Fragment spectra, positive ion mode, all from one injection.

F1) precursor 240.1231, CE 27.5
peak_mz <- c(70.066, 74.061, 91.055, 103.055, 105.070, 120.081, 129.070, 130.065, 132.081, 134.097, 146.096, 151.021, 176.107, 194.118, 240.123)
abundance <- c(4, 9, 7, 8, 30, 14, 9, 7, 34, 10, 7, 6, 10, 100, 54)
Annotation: Likely formula C12H17NO4 ([M+H]+, ion C12H18NO4+). Class: Carboxylic acids and derivatives.
Fragment ions: m/z 70.066 C4H8N+; m/z 74.061 C3H8NO+; m/z 91.055 C7H7+; m/z 103.055 C8H7+; m/z 105.070 C8H9+; m/z 120.081 C8H10N+; m/z 129.070 C10H9+; m/z 130.065 C9H8N+; m/z 132.081 C9H10N+; m/z 134.097 C9H12N+; m/z 146.096 C10H12N+ (C2H6O4 lost); m/z 176.107 C11H14NO+ (CH2O2 + H2O lost); m/z 194.118 C11H16NO2+ (CH2O2 lost); m/z 240.123 C12H18NO4+ (precursor)

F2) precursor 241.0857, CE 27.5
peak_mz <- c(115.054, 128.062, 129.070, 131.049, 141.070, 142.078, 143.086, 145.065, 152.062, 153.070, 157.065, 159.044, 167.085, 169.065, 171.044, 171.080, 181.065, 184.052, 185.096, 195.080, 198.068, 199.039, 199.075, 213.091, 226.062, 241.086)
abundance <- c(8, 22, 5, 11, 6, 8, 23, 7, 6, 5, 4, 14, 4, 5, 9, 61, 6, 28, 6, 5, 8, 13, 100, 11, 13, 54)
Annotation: Ion formula C15H13O3+; adduct and structure open.
Fragment ions: m/z 115.054 C9H7+; m/z 128.062 C10H8+•; m/z 129.070 C10H9+; m/z 131.049 C9H7O+; m/z 141.070 C11H9+; m/z 143.086 C11H11+ (C4H2O3 lost); m/z 145.065 C10H9O+ (C5H4O2 lost); m/z 153.070 C12H9+ (C3H4O3 lost); m/z 157.065 C11H9O+ (C4H4O2 lost); m/z 159.044 C10H7O2+ (C5H6O lost); m/z 167.085 C13H11+ (C2H2O3 lost); m/z 169.065 C12H9O+ (C3H4O2 lost); m/z 171.044 C11H7O2+ (C4H6O lost); m/z 171.080 C12H11O+ (C3H2O2 lost); m/z 181.065 C13H9O+ (C2H4O2 lost); m/z 184.052 C12H8O2+•; m/z 185.096 C13H13O+ (C2O2 lost); m/z 195.080 C14H11O+ (CH2O2 lost); m/z 199.039 C12H7O3+ (C3H6 lost); m/z 199.075 C13H11O2+ (C2H2O lost); m/z 213.091 C14H13O2+ (CO lost); m/z 226.062 C14H10O3+•; m/z 241.086 C15H13O3+ (precursor)

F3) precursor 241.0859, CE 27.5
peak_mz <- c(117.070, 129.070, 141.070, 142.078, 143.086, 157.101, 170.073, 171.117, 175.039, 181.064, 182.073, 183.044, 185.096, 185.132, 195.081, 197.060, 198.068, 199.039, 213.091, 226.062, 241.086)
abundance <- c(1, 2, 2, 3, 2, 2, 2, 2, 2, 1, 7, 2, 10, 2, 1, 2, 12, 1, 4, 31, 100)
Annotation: Ion formula C15H13O3+; adduct and structure open.
Fragment ions: m/z 117.070 C9H9+; m/z 129.070 C10H9+; m/z 141.070 C11H9+; m/z 142.078 C11H10+•; m/z 143.086 C11H11+ (C4H2O3 lost); m/z 157.101 C12H13+ (C3O3 lost); m/z 175.039 C10H7O3+ (C5H6 lost); m/z 182.073 C13H10O+•; m/z 183.044 C12H7O2+ (C3H6O lost); m/z 185.096 C13H13O+ (C2O2 lost); m/z 195.081 C14H11O+ (CH2O2 lost); m/z 197.060 C13H9O2+ (C2H4O lost); m/z 198.068 C13H10O2+•; m/z 199.039 C12H7O3+ (C3H6 lost); m/z 213.091 C14H13O2+ (CO lost); m/z 226.062 C14H10O3+•; m/z 241.086 C15H13O3+ (precursor)

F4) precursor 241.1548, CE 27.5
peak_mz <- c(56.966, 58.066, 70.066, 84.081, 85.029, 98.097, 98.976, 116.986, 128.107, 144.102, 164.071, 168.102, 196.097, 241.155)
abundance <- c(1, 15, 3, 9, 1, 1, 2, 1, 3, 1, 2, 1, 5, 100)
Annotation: Ion formula C12H21N2O3+; adduct and structure open.
Chance of each structure: N,N-dimethyl-prolyl-proline, C[N+]1(C)CCCC1C(=O)N1CCCC1C(=O)O as [M]+: 0.30; CN(C)CCC=CC(=O)N1CCCC1C(=O)O as [M+H]+ (in silico): 0.03; not listed: 0.67
Fragment ions: m/z 58.066 C3H8N+; m/z 70.066 C4H8N+; m/z 84.081 C5H10N+; m/z 85.029 C4H5O2+; m/z 98.097 C6H12N+; m/z 128.107 C7H14NO+; m/z 144.102 C7H14NO2+ (C5H7NO lost); m/z 164.071 C9H10NO2+ (C3H11NO lost); m/z 168.102 C9H14NO2+ (C3H7NO lost); m/z 196.097 C10H14NO3+ (C2H7N lost); m/z 241.155 C12H21N2O3+ (precursor)

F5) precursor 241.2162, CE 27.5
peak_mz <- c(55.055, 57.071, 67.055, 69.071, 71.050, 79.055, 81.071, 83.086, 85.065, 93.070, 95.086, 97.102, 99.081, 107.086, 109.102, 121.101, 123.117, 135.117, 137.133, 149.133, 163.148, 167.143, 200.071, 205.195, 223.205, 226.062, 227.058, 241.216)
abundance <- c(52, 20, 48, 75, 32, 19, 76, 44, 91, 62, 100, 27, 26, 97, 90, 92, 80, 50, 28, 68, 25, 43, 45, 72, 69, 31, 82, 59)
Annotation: Likely formula C15H28O2 ([M+H]+, ion C15H29O2+).
Fragment ions: m/z 55.055 C4H7+; m/z 57.071 C4H9+; m/z 67.055 C5H7+; m/z 69.071 C5H9+; m/z 71.050 C4H7O+; m/z 79.055 C6H7+; m/z 81.071 C6H9+; m/z 83.086 C6H11+; m/z 85.065 C5H9O+; m/z 93.070 C7H9+; m/z 95.086 C7H11+; m/z 97.102 C7H13+; m/z 99.081 C6H11O+; m/z 107.086 C8H11+; m/z 109.102 C8H13+; m/z 121.101 C9H13+; m/z 123.117 C9H15+; m/z 137.133 C10H17+; m/z 163.148 C12H19+ (C3H10O2 lost); m/z 167.143 C11H19O+ (C4H10O lost); m/z 205.195 C15H25+ (2 H2O lost); m/z 223.205 C15H27O+ (H2O lost); m/z 241.216 C15H29O2+ (precursor)

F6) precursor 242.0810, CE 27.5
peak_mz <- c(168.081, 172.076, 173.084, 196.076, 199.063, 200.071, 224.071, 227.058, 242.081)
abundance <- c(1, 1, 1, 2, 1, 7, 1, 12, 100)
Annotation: Likely formula C14H11NO3 ([M+H]+, ion C14H12NO3+).
Chance of each structure for C14H11NO3 [M+H]+: 1,3-dihydroxy-N-methylacridone, Cn1c2ccccc2c(=O)c2c(O)cc(O)cc21: 0.49; 3,8-dihydroxy-5-methylphenanthridin-6-one, Cn1c(=O)c2cc(O)ccc2c2ccc(O)cc21: 0.06; 1,3-dihydroxy-8-methyl-10H-acridin-9-one, Cc1cccc2[nH]c3cc(O)cc(O)c3c(=O)c12: 0.05; not listed: 0.40
Fragment ions: m/z 168.081 C12H10N+ (C2H2O3 lost); m/z 172.076 C11H10NO+ (C3H2O2 lost); m/z 173.084 C11H11NO+•; m/z 196.076 C13H10NO+ (CH2O2 lost); m/z 200.071 C12H10NO2+ (C2H2O lost); m/z 224.071 C14H10NO2+ (H2O lost); m/z 227.058 C13H9NO3+•; m/z 242.081 C14H12NO3+ (precursor)

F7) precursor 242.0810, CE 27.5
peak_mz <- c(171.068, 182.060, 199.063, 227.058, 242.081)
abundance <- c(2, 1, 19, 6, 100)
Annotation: Likely formula C14H11NO3 ([M+H]+, ion C14H12NO3+).
Fragment ions: m/z 182.060 C12H8NO+ (C2H4O2 lost); m/z 199.063 C12H9NO2+•; m/z 227.058 C13H9NO3+•; m/z 242.081 C14H12NO3+ (precursor)

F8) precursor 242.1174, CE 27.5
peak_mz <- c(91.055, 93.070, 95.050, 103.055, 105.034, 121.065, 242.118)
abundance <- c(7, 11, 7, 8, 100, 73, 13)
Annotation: Ion formula C15H16NO2+; adduct and structure open. Class: Phenols.
Fragment ions: m/z 91.055 C7H7+; m/z 93.070 C7H9+; m/z 95.050 C6H7O+; m/z 103.055 C8H7+; m/z 105.034 C7H5O+; m/z 121.065 C8H9O+; m/z 242.118 C15H16NO2+ (precursor)

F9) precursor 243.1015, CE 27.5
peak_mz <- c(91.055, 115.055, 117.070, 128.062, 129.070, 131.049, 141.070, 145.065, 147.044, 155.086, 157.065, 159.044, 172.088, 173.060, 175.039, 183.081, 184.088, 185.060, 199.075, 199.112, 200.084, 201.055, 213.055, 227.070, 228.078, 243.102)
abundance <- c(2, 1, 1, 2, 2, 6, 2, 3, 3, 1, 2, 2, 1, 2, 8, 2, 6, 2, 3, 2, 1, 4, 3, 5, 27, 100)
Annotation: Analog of Xanthyletin (CC1(C)C=Cc2cc3ccc(=O)oc3cc2O1); mass difference +14.0157, +CH2. (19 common, 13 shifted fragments) So [M+H]+ of C15H14O3. The link is tentative.
Fragment ions: m/z 91.055 C7H7+; m/z 115.055 C9H7+; m/z 117.070 C9H9+; m/z 129.070 C10H9+; m/z 131.049 C9H7O+; m/z 141.070 C11H9+; m/z 145.065 C10H9O+ (C5H6O2 lost); m/z 147.044 C9H7O2+ (C6H8O lost); m/z 155.086 C12H11+ (C3H4O3 lost); m/z 157.065 C11H9O+ (C4H6O2 lost); m/z 159.044 C10H7O2+ (C5H8O lost); m/z 173.060 C11H9O2+ (C4H6O lost); m/z 175.039 C10H7O3+ (C5H8 lost); m/z 183.081 C13H11O+ (C2H4O2 lost); m/z 184.088 C13H12O+•; m/z 185.060 C12H9O2+ (C3H6O lost); m/z 199.075 C13H11O2+ (C2H4O lost); m/z 213.055 C13H9O3+ (C2H6 lost); m/z 227.070 C14H11O3+ (CH4 lost); m/z 228.078 C14H12O3+•; m/z 243.102 C15H15O3+ (precursor)

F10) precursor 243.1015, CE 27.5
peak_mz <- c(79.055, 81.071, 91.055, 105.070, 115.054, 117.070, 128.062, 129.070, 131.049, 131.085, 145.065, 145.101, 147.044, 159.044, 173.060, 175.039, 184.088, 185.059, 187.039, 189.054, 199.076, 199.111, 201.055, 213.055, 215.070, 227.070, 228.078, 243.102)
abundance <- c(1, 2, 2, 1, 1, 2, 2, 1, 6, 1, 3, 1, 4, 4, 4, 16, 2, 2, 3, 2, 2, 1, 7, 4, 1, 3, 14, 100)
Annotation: Likely formula C15H14O3 ([M+H]+, ion C15H15O3+).
Fragment ions: m/z 79.055 C6H7+; m/z 81.071 C6H9+; m/z 91.055 C7H7+; m/z 105.070 C8H9+; m/z 115.054 C9H7+; m/z 117.070 C9H9+; m/z 128.062 C10H8+•; m/z 129.070 C10H9+; m/z 131.049 C9H7O+; m/z 131.085 C10H11+; m/z 145.065 C10H9O+ (C5H6O2 lost); m/z 145.101 C11H13+ (C4H2O3 lost); m/z 147.044 C9H7O2+ (C6H8O lost); m/z 159.044 C10H7O2+ (C5H8O lost); m/z 173.060 C11H9O2+ (C4H6O lost); m/z 175.039 C10H7O3+ (C5H8 lost); m/z 184.088 C13H12O+•; m/z 185.059 C12H9O2+ (C3H6O lost); m/z 187.039 C11H7O3+ (C4H8 lost); m/z 189.054 C11H9O3+ (C4H6 lost); m/z 199.076 C13H11O2+ (C2H4O lost); m/z 199.111 C14H15O+ (CO2 lost); m/z 201.055 C12H9O3+ (C3H6 lost); m/z 213.055 C13H9O3+ (C2H6 lost); m/z 215.070 C13H11O3+ (C2H4 lost); m/z 227.070 C14H11O3+ (CH4 lost); m/z 228.078 C14H12O3+•; m/z 243.102 C15H15O3+ (precursor)

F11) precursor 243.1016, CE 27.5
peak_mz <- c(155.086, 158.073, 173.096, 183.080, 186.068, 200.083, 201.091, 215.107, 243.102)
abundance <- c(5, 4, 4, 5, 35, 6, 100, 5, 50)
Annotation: Ion formula C15H15O3+; adduct and structure open.
Fragment ions: m/z 155.086 C12H11+ (C3H4O3 lost); m/z 173.096 C12H13O+ (C3H2O2 lost); m/z 183.080 C13H11O+ (C2H4O2 lost); m/z 186.068 C12H10O2+•; m/z 201.091 C13H13O2+ (C2H2O lost); m/z 215.107 C14H15O2+ (CO lost); m/z 243.102 C15H15O3+ (precursor)

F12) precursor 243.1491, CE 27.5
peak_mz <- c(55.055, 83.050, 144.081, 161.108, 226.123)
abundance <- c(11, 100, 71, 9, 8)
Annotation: Likely formula C15H18N2O ([M+H]+, ion C15H19N2O+).
Chance of each structure for C15H18N2O [M+H]+: N-[2-(1H-indol-3-yl)ethyl]-3-methylbut-2-enamide, CC(C)=CC(=O)NCCc1c[nH]c2ccccc12: 0.44; CC1CC1C(=O)NCCc1ccc2[nH]ccc2c1: 0.04; not listed: 0.52
Fragment ions: m/z 55.055 C4H7+; m/z 83.050 C5H7O+; m/z 144.081 C10H10N+ (C5H9NO lost); m/z 161.108 C10H13N2+ (C5H6O lost); m/z 226.123 C15H16NO+ (NH3 lost)

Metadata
Species named by the depositors: Citrus trifoliata
MS platform: Q Exactive
Title: Reference metabolome of Citrus trifoliata, several tissues, redundant spectra removed
